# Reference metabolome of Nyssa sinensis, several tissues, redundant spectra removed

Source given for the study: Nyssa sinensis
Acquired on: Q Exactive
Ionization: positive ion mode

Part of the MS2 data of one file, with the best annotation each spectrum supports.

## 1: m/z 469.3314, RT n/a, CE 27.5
67.055[19.0](C5H7+) 69.034[34.0](C4H5O+) 79.055[24.1](C6H7+) 81.071[41.2](C6H9+) 91.055[37.7](C7H7+) 93.070[50.6](C7H9+)
95.050[24.0](C6H7O+) 95.086[56.8](C7H11+) 105.070[81.0](C8H9+) 107.086[55.1](C8H11+) 109.102[31.6](C8H13+) 119.086[100.0](C9H11+)
121.101[42.5](C9H13+) 131.086[44.3](C10H11+) 133.101[58.9](C10H13+) 143.086[28.0](C11H11+) 145.101[57.0](C11H13+) 147.117[35.0](C11H15+)
157.101[30.4](C12H13+) 159.117[42.1](C12H15+) 161.132[43.8](C12H17+) 163.148[18.2](C12H19+) 171.117[20.3](C13H15+) 173.133[24.3](C13H17+)
175.148[25.7](C13H19+) 187.148[41.5](C14H19+) 189.164[58.2](C14H21+) 199.148[31.7](C15H19+) 201.164[52.8](C15H21+) 213.164[21.0](C16H21+)
215.180[33.5](C16H23+) 217.159[40.3](C15H21O+) 235.169[25.8](C15H23O2+) 405.315[18.5](C29H41O+ loss of CH2O2 + H2O) 423.326[26.6](C29H43O2+ loss of CH2O2) 469.332[97.4](C30H45O4+ (precursor))
ID: Composition C30H45O4+; not identified further. Likely class: Prenol lipids. Confidence 1.00.

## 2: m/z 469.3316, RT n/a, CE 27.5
67.055[24.6](C5H7+) 69.071[16.5](C5H9+) 79.055[18.7](C6H7+) 81.071[54.3](C6H9+) 83.050[23.2](C5H7O+) 91.055[28.1](C7H7+)
93.070[46.7](C7H9+) 95.086[58.4](C7H11+) 105.070[69.6](C8H9+) 107.086[66.9](C8H11+) 109.102[31.9](C8H13+) 119.086[100.0](C9H11+)
121.101[40.8](C9H13+) 123.117[22.5](C9H15+) 131.086[38.6](C10H11+) 133.101[54.3](C10H13+) 135.117[15.9](C10H15+) 145.101[85.0](C11H13+)
147.117[29.5](C11H15+) 157.101[26.3](C12H13+) 159.117[48.3](C12H15+) 161.133[26.2](C12H17+) 171.117[18.3](C13H15+) 173.133[42.6](C13H17+)
175.148[27.1](C13H19+) 185.133[30.8](C14H17+) 187.148[73.1](C14H19+) 189.164[30.2](C14H21+) 199.148[33.1](C15H19+) 201.164[58.4](C15H21+)
205.159[78.0](C14H21O+) 213.164[29.5](C16H21+) 219.174[25.5](C15H23O+) 405.315[34.8](C29H41O+ loss of CH2O2 + H2O) 423.326[27.6](C29H43O2+ loss of CH2O2) 451.321[25.2](C30H43O3+ loss of H2O)
ID: C30H45O4+; most likely C30H44O4 as [M+H]+. No structure assigned. Confidence 0.79.
Ranked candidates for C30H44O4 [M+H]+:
  CC1(C(=O)O)CCC2(C)CCC3(C)C(=C2C1)CC(=O)C1C2(C)CCC(=O)C(C)(C)C2CCC13C, p=0.08
  CC1(C)CCC23CCC4(C)C(CCC5C6(C)CC(=O)C(=O)C(C)(C)C6CCC54C)C2C1OC3=O, p=0.03
  none of these, p=0.89

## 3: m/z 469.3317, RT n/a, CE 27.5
67.055[29.6](C5H7+) 79.055[26.9](C6H7+) 81.071[54.2](C6H9+) 91.055[37.5](C7H7+) 93.070[59.7](C7H9+) 95.086[91.8](C7H11+)
105.070[94.7](C8H9+) 107.086[100.0](C8H11+) 109.102[45.4](C8H13+) 119.086[99.4](C9H11+) 121.101[60.5](C9H13+) 123.117[25.0](C9H15+)
131.086[53.0](C10H11+) 133.101[72.0](C10H13+) 135.117[27.4](C10H15+) 143.086[27.8](C11H11+) 145.101[91.2](C11H13+) 147.117[32.9](C11H15+)
157.101[33.2](C12H13+) 159.117[56.1](C12H15+) 161.133[28.4](C12H17+) 171.117[23.2](C13H15+) 173.133[41.0](C13H17+) 175.149[29.9](C13H19+)
185.133[38.2](C14H17+) 187.148[75.2](C14H19+) 189.164[24.5](C14H21+) 199.148[33.2](C15H19+) 201.164[57.0](C15H21+) 205.159[62.9](C14H21O+)
213.164[31.4](C16H21+) 219.175[28.0](C15H23O+) 405.315[60.2](C29H41O+ loss of CH2O2 + H2O) 423.326[34.0](C29H43O2+ loss of CH2O2) 433.311[24.3](C30H41O2+ loss of 2 H2O) 451.321[28.2](C30H43O3+ loss of H2O)
ID: C30H45O4+; most likely C30H44O4 as [M+H]+. No structure assigned. Confidence 0.78.
Ranked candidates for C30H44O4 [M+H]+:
  CC1(C(=O)O)CCC2(C)CCC3(C)C(=C2C1)CC(=O)C1C2(C)CCC(=O)C(C)(C)C2CCC13C, p=0.08
  CC1(C)CCC23CCC4(C)C(CCC5C6(C)CC(=O)C(=O)C(C)(C)C6CCC54C)C2C1OC3=O, p=0.03
  none of these, p=0.89

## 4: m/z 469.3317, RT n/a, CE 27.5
55.055[21.5](C4H7+) 67.055[30.7](C5H7+) 79.055[30.0](C6H7+) 81.071[51.3](C6H9+) 91.055[32.9](C7H7+) 93.070[46.8](C7H9+)
95.086[69.2](C7H11+) 97.065[35.4](C6H9O+) 105.070[73.2](C8H9+) 107.086[86.1](C8H11+) 109.102[35.5](C8H13+) 119.086[100.0](C9H11+)
121.102[49.7](C9H13+) 125.096[29.6](C8H13O+) 131.086[39.4](C10H11+) 133.101[53.7](C10H13+) 135.117[23.0](C10H15+) 143.086[28.6](C11H11+)
145.101[58.1](C11H13+) 147.117[36.5](C11H15+) 157.102[36.7](C12H13+) 159.117[39.8](C12H15+) 161.133[22.7](C12H17+) 171.117[34.2](C13H15+)
173.133[30.7](C13H17+) 175.148[90.5](C13H19+) 187.148[37.0](C14H19+) 201.164[28.5](C15H21+) 213.164[22.7](C16H21+) 239.180[22.8](C18H23+)
285.185[24.6](C19H25O2+) 405.316[45.8](C29H41O+ loss of CH2O2 + H2O) 423.327[26.2](C29H43O2+ loss of CH2O2) 433.311[29.0](C30H41O2+ loss of 2 H2O) 451.321[53.2](C30H43O3+ loss of H2O) 469.334[54.9](C30H45O4+ (precursor))
ID: C30H45O4+; most likely C30H44O4 as [M+H]+. No structure assigned. Likely class: Prenol lipids. Confidence 0.81.

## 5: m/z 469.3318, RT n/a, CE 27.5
69.071[22.2](C5H9+) 79.055[23.8](C6H7+) 81.071[70.1](C6H9+) 91.055[18.2](C7H7+) 93.071[30.5](C7H9+) 95.086[44.2](C7H11+)
97.065[46.1](C6H9O+) 105.070[48.8](C8H9+) 107.086[42.6](C8H11+) 109.102[28.9](C8H13+) 119.086[56.0](C9H11+) 121.102[40.0](C9H13+)
131.086[29.3](C10H11+) 133.101[41.5](C10H13+) 135.117[16.6](C10H15+) 145.101[44.9](C11H13+) 147.117[19.8](C11H15+) 157.102[17.5](C12H13+)
159.117[35.6](C12H15+) 161.132[17.1](C12H17+) 163.039[46.5](C9H7O3+) 173.024[33.5] 173.133[21.5](C13H17+) 175.149[22.2](C13H19+)
185.133[15.0](C14H17+) 187.149[21.5](C14H19+) 189.164[16.6](C14H21+) 201.164[29.6](C15H21+) 205.159[34.3](C14H21O+) 215.070[36.7](C13H11O3+)
219.175[27.9](C15H23O+) 259.097[100.0](C15H15O4+) 277.107[16.1] 405.318[15.9] 423.325[24.8] 469.334[21.0](C30H45O4+ (precursor))
ID: C30H45O4+; most likely C30H44O4 as [M+H]+. No structure assigned. Likely class: Prenol lipids. Confidence 0.76.
Ranked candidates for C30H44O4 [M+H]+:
  CC1(C(=O)O)CCC2(C)CCC3(C)C(=C2C1)CC(=O)C1C2(C)CCC(=O)C(C)(C)C2CCC13C, p=0.07
  CC1(C)CCC23CCC4(C)C(CCC5C6(C)CC(=O)C(=O)C(C)(C)C6CCC54C)C2C1OC3=O, p=0.03
  none of these, p=0.90

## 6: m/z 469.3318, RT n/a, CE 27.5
67.055[21.2](C5H7+) 79.055[19.5](C6H7+) 81.071[49.7](C6H9+) 91.055[30.3](C7H7+) 93.071[40.3](C7H9+) 95.086[56.5](C7H11+)
105.070[66.2](C8H9+) 107.086[70.5](C8H11+) 109.102[29.3](C8H13+) 119.086[100.0](C9H11+) 121.102[59.9](C9H13+) 123.117[20.3](C9H15+)
131.086[48.9](C10H11+) 133.101[60.2](C10H13+) 135.117[20.5](C10H15+) 143.086[30.9](C11H11+) 145.101[62.9](C11H13+) 147.117[31.5](C11H15+)
157.101[30.0](C12H13+) 159.117[48.3](C12H15+) 161.133[19.3](C12H17+) 171.117[21.5](C13H15+) 173.133[34.9](C13H17+) 175.148[24.8](C13H19+)
185.133[31.2](C14H17+) 187.148[60.7](C14H19+) 189.164[21.3](C14H21+) 199.148[43.9](C15H19+) 201.164[47.1](C15H21+) 203.143[19.6](C14H19O+)
205.158[24.7](C14H21O+) 213.164[28.2](C16H21+) 405.315[53.4](C29H41O+ loss of CH2O2 + H2O) 423.325[21.8](C29H43O2+ loss of CH2O2) 451.321[21.2](C30H43O3+ loss of H2O) 469.332[20.4](C30H45O4+ (precursor))
ID: C30H45O4+; most likely C30H44O4 as [M+H]+. No structure assigned. Confidence 0.79.
Ranked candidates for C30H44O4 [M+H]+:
  CC1(C(=O)O)CCC2(C)CCC3(C)C(=C2C1)CC(=O)C1C2(C)CCC(=O)C(C)(C)C2CCC13C, p=0.08
  CC1(C)CCC23CCC4(C)C(CCC5C6(C)CC(=O)C(=O)C(C)(C)C6CCC54C)C2C1OC3=O, p=0.03
  none of these, p=0.89

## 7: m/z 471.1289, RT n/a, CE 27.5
81.034[4.6](C5H5O+) 103.055[31.2](C8H7+) 119.086[4.3](C9H11+) 123.044[8.2](C7H7O2+) 131.049[100.0](C9H7O+) 133.029[5.7](C8H5O2+)
149.060[7.1](C9H9O2+) 179.034[53.5](C9H7O4+) 201.164[4.1] 205.159[4.1] 275.092[6.2](C15H15O5+)
ID: C24H23O10+; most likely C24H22O10 as [M+H]+. No structure assigned. Confidence 0.99.
Ranked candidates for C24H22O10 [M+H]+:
  O=C(C=Cc1ccccc1)OCC1OC(Oc2cc3oc(=O)ccc3cc2O)C(O)C(O)C1O (in silico), p=0.19
  O=C(C=Cc1ccccc1)OC1C(Oc2cc(O)c3c(=O)ccoc3c2)OC(CO)C(O)C1O, p=0.03
  none of these, p=0.78

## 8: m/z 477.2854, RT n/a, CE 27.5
55.019[11.6](C3H3O+) 55.055[36.2](C4H7+) 67.055[79.1](C5H7+) 69.071[22.9](C5H9+) 79.055[65.5](C6H7+) 81.034[14.0](C5H5O+)
81.071[100.0](C6H9+) 83.013[9.8](C4H3O2+) 83.050[24.2](C5H7O+) 83.086[22.2](C6H11+) 91.055[42.3](C7H7+) 93.071[81.6](C7H9+)
95.050[17.0](C6H7O+) 95.086[26.0](C7H11+) 97.065[15.8](C6H9O+) 105.071[23.7](C8H9+) 107.050[13.0](C7H7O+) 107.086[43.7](C8H11+)
109.065[11.2](C7H9O+) 109.102[7.4](C8H13+) 111.081[8.3](C7H11O+) 117.070[18.7](C9H9+) 119.086[12.0](C9H11+) 121.102[22.2](C9H13+)
123.081[10.5](C8H11O+) 131.086[17.6](C10H11+) 133.101[12.6](C10H13+) 135.117[21.4](C10H15+) 145.102[21.0](C11H13+) 149.133[31.3](C11H17+)
159.117[14.0](C12H15+) 163.112[34.9](C11H15O+) 195.139[13.7](C12H19O2+) 209.117[9.6](C12H17O3+) 227.128[8.3](C12H19O4+) 477.285[89.1](C27H41O7+ (precursor))
ID: Composition C27H41O7+; not identified further. Confidence 0.97.
